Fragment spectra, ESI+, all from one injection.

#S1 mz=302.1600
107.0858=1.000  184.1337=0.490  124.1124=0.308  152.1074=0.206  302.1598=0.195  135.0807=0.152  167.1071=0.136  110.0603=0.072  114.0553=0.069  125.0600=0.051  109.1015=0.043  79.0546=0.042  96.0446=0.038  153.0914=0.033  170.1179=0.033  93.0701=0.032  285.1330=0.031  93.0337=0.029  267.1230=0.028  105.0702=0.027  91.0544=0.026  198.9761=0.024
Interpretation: Ion formula C14H24NO6+; adduct and structure open. Eluted at 264 s.
Fragment ions: m/z 79.0546 C6H7+; m/z 107.0858 C8H11+; m/z 109.1015 C8H13+; m/z 110.0603 C6H8NO+; m/z 114.0553 C5H8NO2+; m/z 124.1124 C8H14N+; m/z 125.0600 C7H9O2+; m/z 135.0807 C9H11O+; m/z 152.1074 C9H14NO+; m/z 167.1071 C10H15O2+; m/z 184.1337 C10H18NO2+; m/z 302.1598 C14H24NO6+ (precursor)

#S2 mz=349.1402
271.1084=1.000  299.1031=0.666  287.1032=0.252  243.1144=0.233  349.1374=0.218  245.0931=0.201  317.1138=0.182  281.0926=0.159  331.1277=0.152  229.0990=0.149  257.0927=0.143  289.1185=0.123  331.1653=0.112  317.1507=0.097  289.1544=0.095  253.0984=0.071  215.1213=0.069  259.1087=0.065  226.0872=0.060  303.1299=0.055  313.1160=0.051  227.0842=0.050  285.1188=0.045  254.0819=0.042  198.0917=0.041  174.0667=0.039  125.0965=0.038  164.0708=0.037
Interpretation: Ion formula C17H21N2O6+; adduct and structure open. Eluted at 263 s.
Fragment ions: m/z 198.0917 C13H12NO+; m/z 226.0872 C14H12NO2+; m/z 245.0931 C13H13N2O3+; m/z 253.0984 C15H13N2O2+; m/z 254.0819 C15H12NO3+; m/z 257.0927 C14H13N2O3+; m/z 259.1087 C14H15N2O3+; m/z 271.1084 C15H15N2O3+; m/z 281.0926 C16H13N2O3+; m/z 287.1032 C15H15N2O4+; m/z 289.1185 C15H17N2O4+; m/z 299.1031 C16H15N2O4+; m/z 317.1138 C16H17N2O5+; m/z 349.1374 C17H21N2O6+ (precursor)

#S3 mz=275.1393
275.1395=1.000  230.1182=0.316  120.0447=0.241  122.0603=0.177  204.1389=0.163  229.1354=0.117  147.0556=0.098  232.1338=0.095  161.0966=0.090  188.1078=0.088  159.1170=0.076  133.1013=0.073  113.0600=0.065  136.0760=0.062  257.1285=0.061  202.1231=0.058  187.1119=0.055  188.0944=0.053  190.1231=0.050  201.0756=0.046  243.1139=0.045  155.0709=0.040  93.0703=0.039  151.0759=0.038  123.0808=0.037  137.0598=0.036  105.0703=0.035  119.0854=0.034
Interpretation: Ion formula C15H19N2O3+; adduct and structure open. Eluted at 256 s.
Fragment ions: m/z 93.0703 C7H9+; m/z 105.0703 C8H9+; m/z 113.0600 C6H9O2+; m/z 119.0854 C9H11+; m/z 120.0447 C7H6NO+; m/z 122.0603 C7H8NO+; m/z 123.0808 C8H11O+; m/z 133.1013 C10H13+; m/z 136.0760 C8H10NO+; m/z 137.0598 C8H9O2+; m/z 147.0556 C8H7N2O+; m/z 151.0759 C9H11O2+; m/z 155.0709 C8H11O3+; m/z 159.1170 C12H15+; m/z 161.0966 C11H13O+; m/z 187.1119 C13H15O+; m/z 188.0944 C11H12N2O+•; m/z 188.1078 C12H14NO+; m/z 190.1231 C12H16NO+; m/z 202.1231 C13H16NO+; m/z 204.1389 C13H18NO+; m/z 230.1182 C14H16NO2+; m/z 232.1338 C14H18NO2+; m/z 243.1139 C14H15N2O2+; m/z 257.1285 C15H17N2O2+; m/z 275.1395 C15H19N2O3+ (precursor)

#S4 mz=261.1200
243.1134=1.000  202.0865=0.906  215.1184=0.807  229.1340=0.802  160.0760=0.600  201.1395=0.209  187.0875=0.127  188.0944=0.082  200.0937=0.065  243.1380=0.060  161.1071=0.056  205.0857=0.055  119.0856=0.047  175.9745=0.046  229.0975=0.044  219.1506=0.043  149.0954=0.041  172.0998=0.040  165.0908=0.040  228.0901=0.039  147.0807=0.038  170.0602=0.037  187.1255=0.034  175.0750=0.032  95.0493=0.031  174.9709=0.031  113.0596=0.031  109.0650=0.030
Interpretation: Unassigned. Eluted at 250 s.

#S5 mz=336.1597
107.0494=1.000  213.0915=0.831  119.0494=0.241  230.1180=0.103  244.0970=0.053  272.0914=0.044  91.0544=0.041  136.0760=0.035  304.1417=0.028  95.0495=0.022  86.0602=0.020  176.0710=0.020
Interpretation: C21H22NO3+; most likely C21H21NO3 as [M+H]+. No structure assigned. Eluted at 252 s.
Fragment ions: m/z 91.0544 C7H7+; m/z 107.0494 C7H7O+; m/z 119.0494 C8H7O+; m/z 213.0915 C14H13O2+; m/z 230.1180 C14H16NO2+; m/z 244.0970 C14H14NO3+

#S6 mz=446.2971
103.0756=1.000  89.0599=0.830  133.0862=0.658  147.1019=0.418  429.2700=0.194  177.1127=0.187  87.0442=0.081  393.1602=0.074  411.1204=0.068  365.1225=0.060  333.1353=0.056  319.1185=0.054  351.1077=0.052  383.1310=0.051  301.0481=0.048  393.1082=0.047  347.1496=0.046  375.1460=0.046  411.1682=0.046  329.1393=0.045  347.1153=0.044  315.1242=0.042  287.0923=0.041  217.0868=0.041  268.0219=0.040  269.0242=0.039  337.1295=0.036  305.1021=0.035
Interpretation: C19H44NO10+; most likely C19H40O10 as [M+NH4]+. No structure assigned. Eluted at 268 s.
Structure candidates for C19H40O10 [M+NH4]+, most likely first: 0.25 nonaethylene glycol monomethyl ether, COCCOCCOCCOCCOCCOCCOCCOCCOCCO; 0.75 other
Fragment ions: m/z 87.0442 C4H7O2+; m/z 89.0599 C4H9O2+; m/z 103.0756 C5H11O2+; m/z 133.0862 C6H13O3+; m/z 147.1019 C7H15O3+; m/z 177.1127 C8H17O4+; m/z 217.0868 C13H13O3+; m/z 429.2700 C19H41O10+

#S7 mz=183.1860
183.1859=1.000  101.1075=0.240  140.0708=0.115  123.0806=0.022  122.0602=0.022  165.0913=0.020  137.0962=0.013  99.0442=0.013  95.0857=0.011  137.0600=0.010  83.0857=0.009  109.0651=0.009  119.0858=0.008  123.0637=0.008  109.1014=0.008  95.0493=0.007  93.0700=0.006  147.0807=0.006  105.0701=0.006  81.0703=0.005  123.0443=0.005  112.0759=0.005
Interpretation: C11H23N2+; most likely C11H22N2 as [M+H]+. No structure assigned. Eluted at 252 s.
Fragment ions: m/z 95.0857 C7H11+; m/z 101.1075 C5H13N2+; m/z 183.1859 C11H23N2+ (precursor)

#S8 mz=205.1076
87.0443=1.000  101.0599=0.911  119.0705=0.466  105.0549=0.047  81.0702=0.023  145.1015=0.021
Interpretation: C9H17O5+; most likely C9H16O5 as [M+H]+. No structure assigned. Eluted at 267 s.
Fragment ions: m/z 87.0443 C4H7O2+; m/z 101.0599 C5H9O2+; m/z 105.0549 C4H9O3+; m/z 119.0705 C5H11O3+

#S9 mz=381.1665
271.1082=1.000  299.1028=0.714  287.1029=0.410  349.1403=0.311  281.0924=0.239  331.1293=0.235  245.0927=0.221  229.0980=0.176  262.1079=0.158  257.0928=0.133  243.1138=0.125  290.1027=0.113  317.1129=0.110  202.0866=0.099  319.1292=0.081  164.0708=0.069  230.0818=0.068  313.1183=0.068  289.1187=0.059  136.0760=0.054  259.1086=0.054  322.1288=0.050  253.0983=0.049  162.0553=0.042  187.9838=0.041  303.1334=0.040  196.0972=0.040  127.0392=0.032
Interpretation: C18H25N2O7+; most likely C18H24N2O7 as [M+H]+. No structure assigned. Eluted at 262 s.
Fragment ions: m/z 136.0760 C8H10NO+; m/z 162.0553 C9H8NO2+; m/z 164.0708 C9H10NO2+; m/z 202.0866 C12H12NO2+; m/z 229.0980 C13H13N2O2+; m/z 230.0818 C13H12NO3+; m/z 243.1138 C14H15N2O2+; m/z 245.0927 C13H13N2O3+; m/z 253.0983 C15H13N2O2+; m/z 259.1086 C14H15N2O3+; m/z 262.1079 C14H16NO4+; m/z 271.1082 C15H15N2O3+; m/z 281.0924 C16H13N2O3+; m/z 287.1029 C15H15N2O4+; m/z 289.1187 C15H17N2O4+; m/z 290.1027 C15H16NO5+; m/z 299.1028 C16H15N2O4+; m/z 313.1183 C17H17N2O4+; m/z 317.1129 C16H17N2O5+; m/z 319.1292 C16H19N2O5+; m/z 322.1288 C16H20NO6+; m/z 331.1293 C17H19N2O5+; m/z 349.1403 C17H21N2O6+

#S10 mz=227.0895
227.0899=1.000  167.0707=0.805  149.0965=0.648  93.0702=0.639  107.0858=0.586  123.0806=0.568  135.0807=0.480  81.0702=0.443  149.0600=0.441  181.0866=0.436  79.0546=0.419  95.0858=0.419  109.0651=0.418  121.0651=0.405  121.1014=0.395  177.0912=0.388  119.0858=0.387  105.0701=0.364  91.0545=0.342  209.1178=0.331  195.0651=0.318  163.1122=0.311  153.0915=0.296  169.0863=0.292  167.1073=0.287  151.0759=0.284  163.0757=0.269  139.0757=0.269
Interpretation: C9H16NaO5+; most likely C9H16O5 as [M+Na]+. No structure assigned. This ion alone may not settle the call. Eluted at 269 s.
Fragment ions: m/z 79.0546 C6H7+; m/z 81.0702 C6H9+; m/z 91.0545 C7H7+; m/z 93.0702 C7H9+; m/z 95.0858 C7H11+; m/z 105.0701 C8H9+; m/z 107.0858 C8H11+; m/z 109.0651 C7H9O+; m/z 119.0858 C9H11+; m/z 121.0651 C8H9O+; m/z 123.0806 C8H11O+; m/z 135.0807 C9H11O+; m/z 139.0757 C8H11O2+; m/z 149.0600 C9H9O2+; m/z 151.0759 C9H11O2+; m/z 153.0915 C9H13O2+; m/z 167.0707 C9H11O3+; m/z 169.0863 C9H13O3+; m/z 227.0899 C9H16NaO5+ (precursor)

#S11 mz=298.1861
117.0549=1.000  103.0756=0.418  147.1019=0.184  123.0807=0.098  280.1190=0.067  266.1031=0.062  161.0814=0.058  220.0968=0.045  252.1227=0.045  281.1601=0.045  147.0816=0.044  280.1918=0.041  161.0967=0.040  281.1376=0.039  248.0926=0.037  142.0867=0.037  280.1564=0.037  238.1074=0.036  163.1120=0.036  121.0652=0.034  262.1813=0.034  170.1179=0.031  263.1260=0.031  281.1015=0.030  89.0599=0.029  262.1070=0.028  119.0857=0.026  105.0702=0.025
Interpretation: C12H28NO7+; most likely C12H24O7 as [M+NH4]+. No structure assigned. Eluted at 257 s.
Structure candidates for C12H24O7 [M+NH4]+, most likely first: 0.43 COCCOCCOCCOCCOCC(=O)OC; 0.25 COCCOCCOCCOCCOC(=O)COC; 0.32 other
Fragment ions: m/z 103.0756 C5H11O2+; m/z 117.0549 C5H9O3+; m/z 123.0807 C8H11O+; m/z 147.0816 C10H11O+; m/z 147.1019 C7H15O3+; m/z 161.0814 C7H13O4+; m/z 161.0967 C11H13O+; m/z 281.1601 C12H25O7+

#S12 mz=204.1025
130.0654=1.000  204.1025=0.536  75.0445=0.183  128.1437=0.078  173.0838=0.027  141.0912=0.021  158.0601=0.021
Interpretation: Ion formula C12H14NO2+; adduct and structure open. Eluted at 264 s.
Fragment ions: m/z 75.0445 C3H7O2+; m/z 130.0654 C9H8N+; m/z 204.1025 C12H14NO2+ (precursor)

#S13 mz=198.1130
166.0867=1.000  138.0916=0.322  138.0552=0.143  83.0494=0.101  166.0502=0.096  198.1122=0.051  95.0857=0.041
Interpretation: Ion formula C10H16NO3+; adduct and structure open. Eluted at 268 s.
Fragment ions: m/z 83.0494 C5H7O+; m/z 95.0857 C7H11+; m/z 138.0552 C7H8NO2+; m/z 138.0916 C8H12NO+; m/z 166.0867 C9H12NO2+; m/z 198.1122 C10H16NO3+ (precursor)

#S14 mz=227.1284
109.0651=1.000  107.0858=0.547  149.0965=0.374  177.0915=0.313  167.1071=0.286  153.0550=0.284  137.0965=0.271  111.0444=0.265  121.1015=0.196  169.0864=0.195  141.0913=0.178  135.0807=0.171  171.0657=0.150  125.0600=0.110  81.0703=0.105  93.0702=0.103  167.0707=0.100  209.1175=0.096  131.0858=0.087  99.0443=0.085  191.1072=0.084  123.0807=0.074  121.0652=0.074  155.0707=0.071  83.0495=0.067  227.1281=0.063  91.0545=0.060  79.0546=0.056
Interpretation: C12H19O4+; most likely C12H18O4 as [M+H]+. No structure assigned. Eluted at 254 s.
Fragment ions: m/z 79.0546 C6H7+; m/z 81.0703 C6H9+; m/z 83.0495 C5H7O+; m/z 91.0545 C7H7+; m/z 93.0702 C7H9+; m/z 99.0443 C5H7O2+; m/z 107.0858 C8H11+; m/z 109.0651 C7H9O+; m/z 111.0444 C6H7O2+; m/z 121.0652 C8H9O+; m/z 121.1015 C9H13+; m/z 123.0807 C8H11O+; m/z 125.0600 C7H9O2+; m/z 131.0858 C10H11+; m/z 135.0807 C9H11O+; m/z 137.0965 C9H13O+; m/z 141.0913 C8H13O2+; m/z 149.0965 C10H13O+; m/z 153.0550 C8H9O3+; m/z 155.0707 C8H11O3+; m/z 167.0707 C9H11O3+; m/z 167.1071 C10H15O2+; m/z 169.0864 C9H13O3+; m/z 171.0657 C8H11O4+; m/z 177.0915 C11H13O2+; m/z 191.1072 C12H15O2+; m/z 209.1175 C12H17O3+; m/z 227.1281 C12H19O4+ (precursor)

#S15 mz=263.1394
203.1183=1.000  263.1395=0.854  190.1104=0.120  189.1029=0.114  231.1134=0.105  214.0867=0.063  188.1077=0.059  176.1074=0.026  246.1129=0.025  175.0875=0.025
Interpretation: Ion formula C14H19N2O3+; adduct and structure open. Eluted at 250 s.
Fragment ions: m/z 188.1077 C12H14NO+; m/z 189.1029 C11H13N2O+; m/z 190.1104 C11H14N2O+•; m/z 203.1183 C12H15N2O+; m/z 214.0867 C13H12NO2+; m/z 231.1134 C13H15N2O2+; m/z 263.1395 C14H19N2O3+ (precursor)

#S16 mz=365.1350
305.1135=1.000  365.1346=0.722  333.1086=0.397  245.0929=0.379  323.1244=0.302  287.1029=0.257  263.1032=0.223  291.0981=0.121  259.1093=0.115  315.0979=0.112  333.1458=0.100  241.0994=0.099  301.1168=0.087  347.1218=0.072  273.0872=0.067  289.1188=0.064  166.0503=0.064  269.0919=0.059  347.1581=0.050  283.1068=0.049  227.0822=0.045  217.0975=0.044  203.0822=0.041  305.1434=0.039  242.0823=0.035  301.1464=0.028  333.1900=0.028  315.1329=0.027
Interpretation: C17H21N2O7+; most likely C17H20N2O7 as [M+H]+. No structure assigned. Eluted at 253 s.
Fragment ions: m/z 166.0503 C8H8NO3+; m/z 203.0822 C11H11N2O2+; m/z 217.0975 C12H13N2O2+; m/z 227.0822 C13H11N2O2+; m/z 245.0929 C13H13N2O3+; m/z 263.1032 C13H15N2O4+; m/z 269.0919 C15H13N2O3+; m/z 273.0872 C14H13N2O4+; m/z 287.1029 C15H15N2O4+; m/z 289.1188 C15H17N2O4+; m/z 291.0981 C14H15N2O5+; m/z 305.1135 C15H17N2O5+; m/z 315.0979 C16H15N2O5+; m/z 323.1244 C15H19N2O6+; m/z 333.1086 C16H17N2O6+; m/z 365.1346 C17H21N2O7+ (precursor)

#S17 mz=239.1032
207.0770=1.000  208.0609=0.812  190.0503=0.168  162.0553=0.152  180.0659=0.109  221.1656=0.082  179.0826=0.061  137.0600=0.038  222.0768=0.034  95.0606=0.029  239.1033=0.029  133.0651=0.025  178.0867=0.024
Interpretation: Ion formula C11H15N2O4+; adduct and structure open. Eluted at 258 s.
Fragment ions: m/z 162.0553 C9H8NO2+; m/z 179.0826 C9H11N2O2+; m/z 180.0659 C9H10NO3+; m/z 190.0503 C10H8NO3+; m/z 207.0770 C10H11N2O3+; m/z 208.0609 C10H10NO4+; m/z 239.1033 C11H15N2O4+ (precursor)

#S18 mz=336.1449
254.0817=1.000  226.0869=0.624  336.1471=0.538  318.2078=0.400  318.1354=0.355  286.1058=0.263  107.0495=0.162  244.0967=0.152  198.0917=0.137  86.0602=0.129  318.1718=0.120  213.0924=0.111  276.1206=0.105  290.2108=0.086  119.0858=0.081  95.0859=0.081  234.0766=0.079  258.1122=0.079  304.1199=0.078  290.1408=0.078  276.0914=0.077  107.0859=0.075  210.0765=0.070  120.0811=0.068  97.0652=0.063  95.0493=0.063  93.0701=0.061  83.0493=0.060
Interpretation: C17H22NO6+; most likely C17H21NO6 as [M+H]+. No structure assigned. Eluted at 259 s.
Fragment ions: m/z 83.0493 C5H7O+; m/z 86.0602 C4H8NO+; m/z 93.0701 C7H9+; m/z 95.0493 C6H7O+; m/z 95.0859 C7H11+; m/z 97.0652 C6H9O+; m/z 107.0495 C7H7O+; m/z 107.0859 C8H11+; m/z 119.0858 C9H11+; m/z 120.0811 C8H10N+; m/z 198.0917 C13H12NO+; m/z 210.0765 C10H12NO4+; m/z 213.0924 C14H13O2+; m/z 226.0869 C14H12NO2+; m/z 234.0766 C12H12NO4+; m/z 244.0967 C14H14NO3+; m/z 254.0817 C15H12NO3+; m/z 258.1122 C15H16NO3+; m/z 336.1471 C17H22NO6+ (precursor)

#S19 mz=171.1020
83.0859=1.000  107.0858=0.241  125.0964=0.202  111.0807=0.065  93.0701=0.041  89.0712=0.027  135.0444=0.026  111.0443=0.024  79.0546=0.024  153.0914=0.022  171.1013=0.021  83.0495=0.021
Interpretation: Ion formula C9H15O3+; adduct and structure open. Class: Lactones. Eluted at 257 s.
Fragment ions: m/z 83.0859 C6H11+; m/z 93.0701 C7H9+; m/z 107.0858 C8H11+; m/z 111.0807 C7H11O+; m/z 125.0964 C8H13O+; m/z 171.1013 C9H15O3+ (precursor)

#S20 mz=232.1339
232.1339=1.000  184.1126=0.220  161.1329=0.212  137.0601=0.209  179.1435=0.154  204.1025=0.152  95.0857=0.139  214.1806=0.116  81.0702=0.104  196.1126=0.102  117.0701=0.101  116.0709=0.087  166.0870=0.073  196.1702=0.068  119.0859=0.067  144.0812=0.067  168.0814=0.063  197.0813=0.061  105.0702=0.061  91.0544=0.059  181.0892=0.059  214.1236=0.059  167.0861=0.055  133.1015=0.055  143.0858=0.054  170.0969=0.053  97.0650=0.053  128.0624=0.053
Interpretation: Ion formula C14H18NO2+; adduct and structure open. Eluted at 258 s.
Fragment ions: m/z 81.0702 C6H9+; m/z 91.0544 C7H7+; m/z 95.0857 C7H11+; m/z 97.0650 C6H9O+; m/z 105.0702 C8H9+; m/z 116.0709 C5H10NO2+; m/z 117.0701 C9H9+; m/z 119.0859 C9H11+; m/z 128.0624 C10H8+•; m/z 133.1015 C10H13+; m/z 137.0601 C8H9O2+; m/z 143.0858 C11H11+; m/z 144.0812 C10H10N+; m/z 161.1329 C12H17+; m/z 166.0870 C9H12NO2+; m/z 167.0861 C13H11+; m/z 168.0814 C12H10N+; m/z 170.0969 C12H12N+; m/z 181.0892 C13H11N+•; m/z 184.1126 C13H14N+; m/z 196.1126 C14H14N+; m/z 204.1025 C12H14NO2+; m/z 214.1236 C14H16NO+; m/z 232.1339 C14H18NO2+ (precursor)

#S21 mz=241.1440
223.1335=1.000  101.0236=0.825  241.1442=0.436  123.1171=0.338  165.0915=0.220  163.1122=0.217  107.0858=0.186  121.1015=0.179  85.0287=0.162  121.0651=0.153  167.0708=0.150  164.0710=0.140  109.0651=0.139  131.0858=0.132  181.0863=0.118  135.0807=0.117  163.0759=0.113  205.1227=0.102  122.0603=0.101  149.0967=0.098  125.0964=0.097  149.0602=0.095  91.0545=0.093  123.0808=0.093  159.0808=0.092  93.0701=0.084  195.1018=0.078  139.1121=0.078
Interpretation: C13H21O4+; most likely C13H20O4 as [M+H]+. No structure assigned. Eluted at 265 s.
Fragment ions: m/z 85.0287 C4H5O2+; m/z 91.0545 C7H7+; m/z 93.0701 C7H9+; m/z 101.0236 C4H5O3+; m/z 107.0858 C8H11+; m/z 109.0651 C7H9O+; m/z 121.0651 C8H9O+; m/z 121.1015 C9H13+; m/z 123.0808 C8H11O+; m/z 123.1171 C9H15+; m/z 125.0964 C8H13O+; m/z 131.0858 C10H11+; m/z 135.0807 C9H11O+; m/z 139.1121 C9H15O+; m/z 149.0967 C10H13O+; m/z 159.0808 C11H11O+; m/z 163.0759 C10H11O2+; m/z 163.1122 C11H15O+; m/z 165.0915 C10H13O2+; m/z 167.0708 C9H11O3+; m/z 181.0863 C10H13O3+; m/z 195.1018 C11H15O3+; m/z 205.1227 C13H17O2+; m/z 223.1335 C13H19O3+; m/z 241.1442 C13H21O4+ (precursor)

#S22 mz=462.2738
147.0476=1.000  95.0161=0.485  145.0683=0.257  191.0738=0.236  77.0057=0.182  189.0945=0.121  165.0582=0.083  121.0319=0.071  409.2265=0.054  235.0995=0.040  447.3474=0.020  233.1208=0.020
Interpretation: No annotation. Eluted at 262 s.

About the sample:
Source given for the study: environmental samples
Acquired on: Q Exactive
Preparation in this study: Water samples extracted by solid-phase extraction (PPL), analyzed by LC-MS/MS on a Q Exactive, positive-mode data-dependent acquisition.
Sample: material: reef seawater dissolved organic matter (PPL extract); setting: coral reef, Moorea; extract: solid-phase extraction (PPL)
Dataset: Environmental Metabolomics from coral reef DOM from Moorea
